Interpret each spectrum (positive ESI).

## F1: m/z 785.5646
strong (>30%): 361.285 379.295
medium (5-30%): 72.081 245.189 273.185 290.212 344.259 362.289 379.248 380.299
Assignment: Unknown. Observed at 238 s.

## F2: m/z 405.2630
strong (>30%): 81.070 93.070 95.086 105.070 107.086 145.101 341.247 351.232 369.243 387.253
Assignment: The ion is C24H37O5+. Class: Steroids and steroid derivatives. Confidence 1.00. Observed at 250 s.
Peak assignments: m/z 81.070 C6H9+; m/z 93.070 C7H9+; m/z 95.086 C7H11+; m/z 105.070 C8H9+; m/z 107.086 C8H11+; m/z 145.101 C11H13+; m/z 341.247 C23H33O2+; m/z 351.232 C24H31O2+; m/z 369.243 C24H33O3+; m/z 387.253 C24H35O4+

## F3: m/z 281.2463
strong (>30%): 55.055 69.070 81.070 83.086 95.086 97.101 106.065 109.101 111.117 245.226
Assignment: The ion is C18H33O2+. Class: Fatty Acyls. Confidence 1.00. Observed at 282 s.
Peak assignments: m/z 55.055 C4H7+; m/z 69.070 C5H9+; m/z 81.070 C6H9+; m/z 83.086 C6H11+; m/z 95.086 C7H11+; m/z 97.101 C7H13+; m/z 109.101 C8H13+; m/z 111.117 C8H15+; m/z 245.226 C18H29+

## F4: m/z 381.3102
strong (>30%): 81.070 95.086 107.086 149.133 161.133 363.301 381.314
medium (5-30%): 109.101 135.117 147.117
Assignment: C22H41N2O3+ fits the precursor and fragments; [M+H]+ of C22H40N2O3. Structure not assigned. Observed at 261 s.
Peak assignments: m/z 81.070 C6H9+; m/z 95.086 C7H11+; m/z 107.086 C8H11+; m/z 109.101 C8H13+; m/z 135.117 C10H15+; m/z 147.117 C11H15+; m/z 149.133 C11H17+; m/z 161.133 C12H17+; m/z 363.301 C22H39N2O2+; m/z 381.314 C22H41N2O3+ (precursor)

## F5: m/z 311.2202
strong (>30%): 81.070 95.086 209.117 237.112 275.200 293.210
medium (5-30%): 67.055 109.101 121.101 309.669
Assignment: The ion is C18H31O4+. Confidence 1.00. Observed at 272 s.
Peak assignments: m/z 67.055 C5H7+; m/z 81.070 C6H9+; m/z 95.086 C7H11+; m/z 109.101 C8H13+; m/z 209.117 C12H17O3+; m/z 275.200 C18H27O2+; m/z 293.210 C18H29O3+

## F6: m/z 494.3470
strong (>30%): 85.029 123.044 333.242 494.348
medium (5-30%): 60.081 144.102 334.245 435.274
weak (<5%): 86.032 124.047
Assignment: CAR 21:4;O2, C28H47NO6, [M+H]+; acylcarnitine by its class-specific fragments. Observed at 269 s.
Peak assignments: m/z 60.081 C3H10N+; m/z 85.029 C4H5O2+; m/z 123.044 C7H7O2+; m/z 144.102 C7H14NO2+; m/z 333.242 C21H33O3+; m/z 435.274 C25H39O6+; m/z 494.348 C28H48NO6+ (precursor)

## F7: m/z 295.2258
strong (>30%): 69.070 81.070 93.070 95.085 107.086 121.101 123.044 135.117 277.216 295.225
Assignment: The ion is C18H31O3+. Confidence 1.00. Observed at 267 s.
Peak assignments: m/z 69.070 C5H9+; m/z 81.070 C6H9+; m/z 93.070 C7H9+; m/z 95.085 C7H11+; m/z 107.086 C8H11+; m/z 123.044 C7H7O2+; m/z 135.117 C10H15+; m/z 277.216 C18H29O2+; m/z 295.225 C18H31O3+ (precursor)

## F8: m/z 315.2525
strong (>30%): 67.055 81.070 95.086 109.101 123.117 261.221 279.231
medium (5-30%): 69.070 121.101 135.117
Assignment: Likely formula C18H34O4 ([M+H]+, ion C18H35O4+). Confidence 0.80. Observed at 278 s.
Peak assignments: m/z 67.055 C5H7+; m/z 69.070 C5H9+; m/z 81.070 C6H9+; m/z 95.086 C7H11+; m/z 109.101 C8H13+; m/z 123.117 C9H15+; m/z 135.117 C10H15+; m/z 261.221 C18H29O+; m/z 279.231 C18H31O2+
Possible structures for C18H34O4 [M+H]+ (probability): 18-hydroxy-(9,10)-epoxy-octadecanoate, O=C(O)CCCCCCCC1OC1CCCCCCCCO 10%; other 90%

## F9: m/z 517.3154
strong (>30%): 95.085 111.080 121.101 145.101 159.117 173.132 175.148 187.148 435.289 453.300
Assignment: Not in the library, but it fragments like ilexgeninA (CC1CCC2(C(=O)O)CCC3(C)C(=CCC4C5(C)CCC(O)C(C)(C(=O)O)C5CCC43C)C2C1(C)O) offset by +13.9793 = +O -H2. Likely C30H44O7, observed as [M+H]+. Suggests CH2 oxidized to a carbonyl. The scaffold is a hypothesis. Observed at 259 s.
Peak assignments: m/z 95.085 C7H11+; m/z 145.101 C11H13+; m/z 159.117 C12H15+; m/z 173.132 C13H17+; m/z 175.148 C13H19+; m/z 187.148 C14H19+; m/z 435.289 C29H39O3+; m/z 453.300 C29H41O4+

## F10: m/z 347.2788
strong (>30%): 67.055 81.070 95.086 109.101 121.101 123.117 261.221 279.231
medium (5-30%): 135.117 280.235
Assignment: Likely formula C19H38O5 ([M+H]+, ion C19H39O5+). Class: Fatty Acyls. Confidence 0.98. Observed at 263 s.
Peak assignments: m/z 67.055 C5H7+; m/z 81.070 C6H9+; m/z 95.086 C7H11+; m/z 109.101 C8H13+; m/z 123.117 C9H15+; m/z 135.117 C10H15+; m/z 261.221 C18H29O+; m/z 279.231 C18H31O2+
Possible structures for C19H38O5 [M+H]+ (probability): methyl 9,10,18-trihydroxyoctadecanoate, COC(=O)CCCCCCCC(O)C(O)CCCCCCCCO 4%; 9,18-dihydroxy-10-methoxyoctadecanoic acid, COC(CCCCCCCCO)C(O)CCCCCCCC(=O)O 4%; 10,18-dihydroxy-9-methoxyoctadecanoic acid, COC(CCCCCCCC(=O)O)C(O)CCCCCCCCO 4%; other 88%

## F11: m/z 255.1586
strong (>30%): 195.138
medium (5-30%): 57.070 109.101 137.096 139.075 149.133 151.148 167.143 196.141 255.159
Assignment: Likely formula C14H22O4 ([M+H]+, ion C14H23O4+). Confidence 0.90. Observed at 249 s.
Peak assignments: m/z 57.070 C4H9+; m/z 109.101 C8H13+; m/z 137.096 C9H13O+; m/z 139.075 C8H11O2+; m/z 149.133 C11H17+; m/z 151.148 C11H19+; m/z 167.143 C11H19O+; m/z 195.138 C12H19O2+; m/z 255.159 C14H23O4+ (precursor)

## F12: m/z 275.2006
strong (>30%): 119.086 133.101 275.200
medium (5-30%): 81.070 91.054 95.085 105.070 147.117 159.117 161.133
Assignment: The ion is C18H27O2+. Class: Fatty Acyls. Confidence 1.00. Observed at 231 s.
Peak assignments: m/z 81.070 C6H9+; m/z 91.054 C7H7+; m/z 95.085 C7H11+; m/z 105.070 C8H9+; m/z 119.086 C9H11+; m/z 133.101 C10H13+; m/z 147.117 C11H15+; m/z 159.117 C12H15+; m/z 161.133 C12H17+; m/z 275.200 C18H27O2+ (precursor)

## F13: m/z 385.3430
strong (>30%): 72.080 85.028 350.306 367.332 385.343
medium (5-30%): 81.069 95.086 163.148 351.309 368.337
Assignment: Likely formula C22H44N2O3 ([M+H]+, ion C22H45N2O3+). Confidence 0.95. Observed at 254 s.
Peak assignments: m/z 72.080 C4H10N+; m/z 81.069 C6H9+; m/z 85.028 C4H5O2+; m/z 95.086 C7H11+; m/z 163.148 C12H19+; m/z 350.306 C22H40NO2+; m/z 367.332 C22H43N2O2+; m/z 385.343 C22H45N2O3+ (precursor)

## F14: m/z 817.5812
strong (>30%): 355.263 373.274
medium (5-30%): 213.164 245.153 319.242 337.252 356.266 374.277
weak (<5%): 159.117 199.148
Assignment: The ion is C48H81O10+. Class: Steroids and steroid derivatives. Confidence 1.00. Observed at 257 s.
Peak assignments: m/z 159.117 C12H15+; m/z 213.164 C16H21+; m/z 245.153 C16H21O2+; m/z 319.242 C24H31+; m/z 337.252 C24H33O+; m/z 355.263 C24H35O2+; m/z 373.274 C24H37O3+
Possible structures for C24H40O5 [2M+H]+ (probability): cholic acid, CC(CCC(=O)O)C1CCC2C3C(O)CC4CC(O)CCC4(C)C3CC(O)C12C 30%; other 70%

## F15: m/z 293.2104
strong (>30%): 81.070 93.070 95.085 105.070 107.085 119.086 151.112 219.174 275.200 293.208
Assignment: No annotation. Observed at 232 s.

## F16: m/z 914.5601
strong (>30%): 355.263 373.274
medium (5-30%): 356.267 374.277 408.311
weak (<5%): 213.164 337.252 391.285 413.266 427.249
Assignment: Not annotated. Observed at 223 s.

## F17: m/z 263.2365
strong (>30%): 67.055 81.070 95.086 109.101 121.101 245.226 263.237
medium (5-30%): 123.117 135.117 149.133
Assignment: The ion is C18H31O+. Class: Fatty Acyls. Confidence 1.00. Observed at 270 s.
Peak assignments: m/z 67.055 C5H7+; m/z 81.070 C6H9+; m/z 95.086 C7H11+; m/z 109.101 C8H13+; m/z 123.117 C9H15+; m/z 135.117 C10H15+; m/z 149.133 C11H17+; m/z 245.226 C18H29+; m/z 263.237 C18H31O+ (precursor)

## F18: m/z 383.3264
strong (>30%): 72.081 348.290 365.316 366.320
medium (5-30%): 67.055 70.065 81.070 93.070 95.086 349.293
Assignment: Likely formula C22H42N2O3 ([M+H]+, ion C22H43N2O3+). Confidence 0.96. Observed at 237 s.
Peak assignments: m/z 67.055 C5H7+; m/z 70.065 C4H8N+; m/z 72.081 C4H10N+; m/z 81.070 C6H9+; m/z 93.070 C7H9+; m/z 95.086 C7H11+; m/z 348.290 C22H38NO2+; m/z 365.316 C22H41N2O2+

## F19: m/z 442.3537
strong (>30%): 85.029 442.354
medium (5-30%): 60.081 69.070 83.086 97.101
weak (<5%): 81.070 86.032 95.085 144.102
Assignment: acylcarnitine; CAR 18:1;O; C25H47NO5; [M+H]+. Observed at 274 s.
Peak assignments: m/z 60.081 C3H10N+; m/z 69.070 C5H9+; m/z 81.070 C6H9+; m/z 83.086 C6H11+; m/z 85.029 C4H5O2+; m/z 95.085 C7H11+; m/z 97.101 C7H13+; m/z 144.102 C7H14NO2+; m/z 442.354 C25H48NO5+ (precursor)

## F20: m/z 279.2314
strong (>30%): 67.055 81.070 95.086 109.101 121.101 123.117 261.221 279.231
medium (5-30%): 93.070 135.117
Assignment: The ion is C18H31O2+. Class: Fatty Acyls. Confidence 1.00. Observed at 224 s.
Peak assignments: m/z 67.055 C5H7+; m/z 81.070 C6H9+; m/z 93.070 C7H9+; m/z 95.086 C7H11+; m/z 109.101 C8H13+; m/z 123.117 C9H15+; m/z 135.117 C10H15+; m/z 261.221 C18H29O+; m/z 279.231 C18H31O2+ (precursor)

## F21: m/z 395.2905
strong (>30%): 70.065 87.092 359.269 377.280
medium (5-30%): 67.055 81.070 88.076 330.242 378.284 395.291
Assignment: The ion is C22H39N2O4+. Confidence 0.99. Observed at 230 s.
Peak assignments: m/z 67.055 C5H7+; m/z 70.065 C4H8N+; m/z 81.070 C6H9+; m/z 87.092 C4H11N2+; m/z 88.076 C4H10NO+; m/z 330.242 C21H32NO2+; m/z 359.269 C22H35N2O2+; m/z 377.280 C22H37N2O3+; m/z 395.291 C22H39N2O4+ (precursor)

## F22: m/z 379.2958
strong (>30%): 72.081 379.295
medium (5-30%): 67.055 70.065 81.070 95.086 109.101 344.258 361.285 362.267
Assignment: Likely formula C22H38N2O3 ([M+H]+, ion C22H39N2O3+). Confidence 0.84. Observed at 231 s.
Peak assignments: m/z 67.055 C5H7+; m/z 70.065 C4H8N+; m/z 72.081 C4H10N+; m/z 81.070 C6H9+; m/z 95.086 C7H11+; m/z 109.101 C8H13+; m/z 344.258 C22H34NO2+; m/z 361.285 C22H37N2O2+; m/z 379.295 C22H39N2O3+ (precursor)

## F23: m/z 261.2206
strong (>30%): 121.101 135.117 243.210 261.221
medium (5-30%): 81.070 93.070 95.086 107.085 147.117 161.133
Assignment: The ion is C18H29O+. Confidence 1.00. Observed at 278 s.
Peak assignments: m/z 81.070 C6H9+; m/z 93.070 C7H9+; m/z 95.086 C7H11+; m/z 107.085 C8H11+; m/z 135.117 C10H15+; m/z 147.117 C11H15+; m/z 161.133 C12H17+; m/z 243.210 C18H27+; m/z 261.221 C18H29O+ (precursor)

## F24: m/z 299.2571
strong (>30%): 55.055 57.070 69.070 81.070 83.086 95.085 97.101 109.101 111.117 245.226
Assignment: The ion is C18H35O3+. Confidence 1.00. Observed at 281 s.
Peak assignments: m/z 55.055 C4H7+; m/z 57.070 C4H9+; m/z 69.070 C5H9+; m/z 81.070 C6H9+; m/z 83.086 C6H11+; m/z 95.085 C7H11+; m/z 97.101 C7H13+; m/z 109.101 C8H13+; m/z 111.117 C8H15+; m/z 245.226 C18H29+

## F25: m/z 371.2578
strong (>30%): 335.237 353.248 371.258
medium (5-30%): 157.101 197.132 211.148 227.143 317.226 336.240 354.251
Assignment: The ion is C24H35O3+. Class: Steroids and steroid derivatives. Confidence 1.00. Observed at 238 s.
Peak assignments: m/z 157.101 C12H13+; m/z 197.132 C15H17+; m/z 211.148 C16H19+; m/z 227.143 C16H19O+; m/z 317.226 C24H29+; m/z 335.237 C24H31O+; m/z 353.248 C24H33O2+; m/z 371.258 C24H35O3+ (precursor)

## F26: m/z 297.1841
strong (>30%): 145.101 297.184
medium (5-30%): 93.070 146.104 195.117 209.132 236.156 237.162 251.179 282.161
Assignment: The ion is C20H25O2+. Class: Prenol lipids. Confidence 1.00. Observed at 236 s.
Peak assignments: m/z 93.070 C7H9+; m/z 145.101 C11H13+; m/z 195.117 C15H15+; m/z 209.132 C16H17+; m/z 236.156 C18H20+•; m/z 251.179 C19H23+; m/z 282.161 C19H22O2+•; m/z 297.184 C20H25O2+ (precursor)

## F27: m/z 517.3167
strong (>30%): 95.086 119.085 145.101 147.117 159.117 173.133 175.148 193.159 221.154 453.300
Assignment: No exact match. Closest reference: ilexgeninA, CC1CCC2(C(=O)O)CCC3(C)C(=CCC4C5(C)CCC(O)C(C)(C(=O)O)C5CCC43C)C2C1(C)O ([M+H]+ 503.3367), shifted by +13.9793 (+O -H2). So [M+H]+ of C30H44O7. Most simply CH2 oxidized to a carbonyl, position undetermined. The formula is firmer than the structure. Observed at 233 s.
Peak assignments: m/z 95.086 C7H11+; m/z 119.085 C9H11+; m/z 145.101 C11H13+; m/z 147.117 C11H15+; m/z 159.117 C12H15+; m/z 173.133 C13H17+; m/z 175.148 C13H19+; m/z 193.159 C13H21O+; m/z 221.154 C14H21O2+; m/z 453.300 C29H41O4+

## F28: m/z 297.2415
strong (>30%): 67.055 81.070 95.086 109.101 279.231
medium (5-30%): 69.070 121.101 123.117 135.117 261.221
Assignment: The ion is C18H33O3+. Confidence 1.00. Observed at 277 s.
Peak assignments: m/z 67.055 C5H7+; m/z 69.070 C5H9+; m/z 81.070 C6H9+; m/z 95.086 C7H11+; m/z 109.101 C8H13+; m/z 123.117 C9H15+; m/z 135.117 C10H15+; m/z 261.221 C18H29O+; m/z 279.231 C18H31O2+

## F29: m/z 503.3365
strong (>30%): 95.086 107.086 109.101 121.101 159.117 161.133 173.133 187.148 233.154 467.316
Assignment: Formula C30H46O6, ion [M+H]+. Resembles ilexgeninA (CC1CCC2(C(=O)O)CCC3(C)C(=CCC4C5(C)CCC(O)C(C)(C(=O)O)C5CCC43C)C2C1(C)O) but not peak for peak; possibly an isomer. Belongs to Prenol lipids. Observed at 264 s.
Peak assignments: m/z 95.086 C7H11+; m/z 107.086 C8H11+; m/z 109.101 C8H13+; m/z 159.117 C12H15+; m/z 161.133 C12H17+; m/z 173.133 C13H17+; m/z 187.148 C14H19+; m/z 467.316 C30H43O4+

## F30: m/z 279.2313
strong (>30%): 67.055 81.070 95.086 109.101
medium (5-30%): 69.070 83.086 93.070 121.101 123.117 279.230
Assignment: The ion is C18H31O2+. Class: Fatty Acyls. Confidence 1.00. Observed at 252 s.
Peak assignments: m/z 67.055 C5H7+; m/z 69.070 C5H9+; m/z 81.070 C6H9+; m/z 83.086 C6H11+; m/z 93.070 C7H9+; m/z 95.086 C7H11+; m/z 109.101 C8H13+; m/z 123.117 C9H15+; m/z 279.230 C18H31O2+ (precursor)

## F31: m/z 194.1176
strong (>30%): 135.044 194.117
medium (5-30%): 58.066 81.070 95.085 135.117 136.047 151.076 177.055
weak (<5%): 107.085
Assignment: The ion is C11H16NO2+. Confidence 1.00. Observed at 274 s.
Peak assignments: m/z 58.066 C3H8N+; m/z 81.070 C6H9+; m/z 95.085 C7H11+; m/z 107.085 C8H11+; m/z 135.044 C8H7O2+; m/z 135.117 C10H15+; m/z 151.076 C9H11O2+; m/z 194.117 C11H16NO2+ (precursor)
Possible structures for C11H16NO2 [M]+ (probability): (4-carboxyphenyl)methyl-trimethylazanium, C[N+](C)(C)Cc1ccc(C(=O)O)cc1 30%; other 70%

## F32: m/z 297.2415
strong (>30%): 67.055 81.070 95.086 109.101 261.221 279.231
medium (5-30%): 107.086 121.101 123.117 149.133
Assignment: The ion is C18H33O3+. Confidence 1.00. Observed at 224 s.
Peak assignments: m/z 67.055 C5H7+; m/z 81.070 C6H9+; m/z 95.086 C7H11+; m/z 107.086 C8H11+; m/z 109.101 C8H13+; m/z 123.117 C9H15+; m/z 149.133 C11H17+; m/z 261.221 C18H29O+; m/z 279.231 C18H31O2+

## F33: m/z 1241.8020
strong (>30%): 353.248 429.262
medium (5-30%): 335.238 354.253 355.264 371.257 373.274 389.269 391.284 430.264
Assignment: Unassigned. Observed at 240 s.

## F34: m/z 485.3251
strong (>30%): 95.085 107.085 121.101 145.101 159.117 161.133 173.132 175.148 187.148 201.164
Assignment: Level 3: related to the [M+H-H2O]+ ion of Asiatic Acid, CC1CCC2(C(=O)O)CCC3(C)C(=CCC4C5(C)CC(O)C(O)C(C)(CO)C5CCC43C)C2C1C, with +O -H2 (+13.9793 Da). That gives C30H45O5+. Reads as CH2 oxidized to a carbonyl. The scaffold is a hypothesis. Observed at 262 s.
Peak assignments: m/z 95.085 C7H11+; m/z 107.085 C8H11+; m/z 145.101 C11H13+; m/z 159.117 C12H15+; m/z 161.133 C12H17+; m/z 173.132 C13H17+; m/z 175.148 C13H19+; m/z 187.148 C14H19+; m/z 201.164 C15H21+

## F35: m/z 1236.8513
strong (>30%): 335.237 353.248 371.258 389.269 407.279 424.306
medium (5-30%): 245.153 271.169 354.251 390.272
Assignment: No confident match or formula. Observed at 239 s.

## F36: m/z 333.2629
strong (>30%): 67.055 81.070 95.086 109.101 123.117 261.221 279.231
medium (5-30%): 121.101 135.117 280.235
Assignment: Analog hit: 13,14-dihydro Prostaglandin F1-alpha | CCCCCC(O)CCC1C(O)CC(O)C1CCCCCCC(=O)O | [M+H]+ | delta -26.0157 | -C2H2. Likely C18H36O5, observed as [M+H]+. Probably C2H2 fewer; the site is not known. The link is tentative. Observed at 223 s.
Peak assignments: m/z 67.055 C5H7+; m/z 81.070 C6H9+; m/z 95.086 C7H11+; m/z 109.101 C8H13+; m/z 123.117 C9H15+; m/z 135.117 C10H15+; m/z 261.221 C18H29O+; m/z 279.231 C18H31O2+

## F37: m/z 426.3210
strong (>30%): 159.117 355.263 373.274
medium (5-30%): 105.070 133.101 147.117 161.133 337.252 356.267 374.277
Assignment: C24H40O5, [M+NH4]+: cholic acid or an isomer (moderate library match). CC(CCC(=O)O)C1CCC2C3C(O)CC4CC(O)CCC4(C)C3CC(O)C12C. (Steroids and steroid derivatives). Observed at 242 s.
Peak assignments: m/z 105.070 C8H9+; m/z 133.101 C10H13+; m/z 147.117 C11H15+; m/z 159.117 C12H15+; m/z 161.133 C12H17+; m/z 337.252 C24H33O+; m/z 355.263 C24H35O2+; m/z 373.274 C24H37O3+

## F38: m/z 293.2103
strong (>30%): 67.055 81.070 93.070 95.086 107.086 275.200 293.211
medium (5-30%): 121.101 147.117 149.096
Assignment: The ion is C18H29O3+. Class: Fatty Acyls. Confidence 0.99. Observed at 271 s.
Peak assignments: m/z 67.055 C5H7+; m/z 81.070 C6H9+; m/z 93.070 C7H9+; m/z 95.086 C7H11+; m/z 107.086 C8H11+; m/z 147.117 C11H15+; m/z 149.096 C10H13O+; m/z 275.200 C18H27O2+; m/z 293.211 C18H29O3+ (precursor)

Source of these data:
Species: Mus musculus
Mass spectrometer: Q Exactive
Preparation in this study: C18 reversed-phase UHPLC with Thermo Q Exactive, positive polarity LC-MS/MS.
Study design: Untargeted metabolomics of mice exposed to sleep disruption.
Treatment: sleep disruption (group not specified)
Strain: C57BL/6N
Method: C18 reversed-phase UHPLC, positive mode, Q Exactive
Title: ONR MouseStudy
Tags: Sleep disruption
Accession: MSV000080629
